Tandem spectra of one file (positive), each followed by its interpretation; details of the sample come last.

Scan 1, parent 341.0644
271.059:171[C15H11O5+] 295.058:50[C17H11O5+] 299.054:999[C16H11O6+] 323.055:427[C18H11O6+]
Annotation: Ion C18H13O7+, likely [M+H]+ of C18H12O7; structure open. Eluted at 7.0 min.
Possible structures for C18H12O7 [M+H]+ (probability): 0.26 Versicolorin B, O=C1c2cc(O)cc(O)c2C(=O)c2c1cc1c(c2O)C2CCOC2O1; 0.74 other

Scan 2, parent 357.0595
43.017:395[C2H3O+] 181.065:162[C13H9O+] 237.054:325[C15H9O3+] 241.049:394[C14H9O4+] 255.065:150[C15H11O4+] 265.048:364[C16H9O4+] 269.044:150[C15H9O5+] 293.046:122 311.057:158 339.049:999[C18H11O7+]
Annotation: Ion C18H13O8+, likely [M+H]+ of C18H12O8; structure open. Eluted at 7.0 min.

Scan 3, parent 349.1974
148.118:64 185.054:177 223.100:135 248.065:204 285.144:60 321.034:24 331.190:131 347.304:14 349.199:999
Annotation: Unassigned. Eluted at 6.9 min.

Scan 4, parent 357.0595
43.017:383[C2H3O+] 178.998:141 213.054:197[C13H9O3+] 237.055:198[C15H9O3+] 241.049:245[C14H9O4+] 265.050:281[C16H9O4+] 269.044:143[C15H9O5+] 315.050:250[C16H11O7+] 321.038:174 339.050:999[C18H11O7+]
Annotation: Ion C18H13O8+, likely [M+H]+ of C18H12O8; structure open. Eluted at 7.1 min.
Possible structures for C18H12O8 [M+H]+ (probability): 0.21 O=C(O)C=Cc1cc(O)c2oc(-c3ccc(O)c(O)c3)c(C(=O)O)c2c1; 0.05 Demethyltorosaflavone D, O=C(O)C=Cc1c(O)cc2oc(-c3ccc(O)c(O)c3)cc(=O)c2c1O; 0.04 O=C(O)C=Cc1c(O)cc(O)c2c(=O)cc(-c3ccc(O)c(O)c3)oc12; 0.70 other

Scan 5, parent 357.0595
43.017:820[C2H3O+] 185.059:236[C12H9O2+] 213.056:210 237.054:492[C15H9O3+] 255.065:227[C15H11O4+] 265.050:573[C16H9O4+] 293.046:268 297.038:221[C16H9O6+] 321.039:207 339.050:999[C18H11O7+]
Annotation: Ion C18H13O8+, likely [M+H]+ of C18H12O8; structure open. Eluted at 7.1 min.

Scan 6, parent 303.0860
116.061:310 128.061:397[C10H8+•] 129.070:381[C10H9+] 141.069:637[C11H9+] 158.071:317[C11H10O+•] 185.059:656[C12H9O2+] 187.075:337[C12H11O2+] 213.055:999[C13H9O3+] 214.064:521 241.050:719[C14H9O4+]
Annotation: Ion C16H15O6+, likely [M+H]+ of C16H14O6; structure open. Eluted at 6.9 min.

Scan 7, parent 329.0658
215.070:13[C13H11O3+] 233.081:12 243.065:104[C14H11O4+] 255.064:9[C15H11O4+] 283.060:70[C16H11O5+] 300.063:16 301.070:24[C16H13O6+] 311.055:213[C17H11O6+] 329.066:999[C17H13O7+ (precursor)]
Annotation: Ion C17H13O7+, likely [M+H]+ of C17H12O7; structure open. Eluted at 7.1 min.
Possible structures for C17H12O7 [M+H]+ (probability): 0.22 aflatoxin G1, COc1cc2c(c3oc(=O)c4c(c13)CCOC4=O)C1C=COC1O2; 0.21 Aflatoxin M1, COc1cc2c(c3oc(=O)c4c(c13)CCC4=O)C1(O)C=COC1O2; 0.16 Aflatoxin Q1, COc1cc2c(c3oc(=O)c4c(c13)C(O)CC4=O)C1C=COC1O2; 0.05 Aflatoxin B1 exo-8,9-epoxide, COc1cc2c(c3oc(=O)c4c(c13)CCC4=O)C1C(O2)OC2OC21; 0.36 other

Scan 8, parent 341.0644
271.062:42 295.062:46 299.054:999[C16H11O6+] 323.055:751[C18H11O6+] 341.063:233[C18H13O7+ (precursor)]
Annotation: Ion C18H13O7+, likely [M+H]+ of C18H12O7; structure open. Eluted at 7.0 min.
Possible structures for C18H12O7 [M+H]+ (probability): 0.26 Versicolorin B, O=C1c2cc(O)cc(O)c2C(=O)c2c1cc1c(c2O)C2CCOC2O1; 0.74 other

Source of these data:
Organism: Aspergillus section Flavi
Acquired on: Agilent Quadrupole Time-of-Flight LC/MS
Study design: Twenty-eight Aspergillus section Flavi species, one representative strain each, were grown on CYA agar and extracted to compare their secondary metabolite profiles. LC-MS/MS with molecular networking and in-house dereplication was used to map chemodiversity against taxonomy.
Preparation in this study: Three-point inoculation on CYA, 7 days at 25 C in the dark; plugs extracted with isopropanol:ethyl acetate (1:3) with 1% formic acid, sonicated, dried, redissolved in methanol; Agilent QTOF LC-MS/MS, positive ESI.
Time: 7 days
Material: agar culture plugs
Medium: Czapek yeast agar (CYA)
Extract: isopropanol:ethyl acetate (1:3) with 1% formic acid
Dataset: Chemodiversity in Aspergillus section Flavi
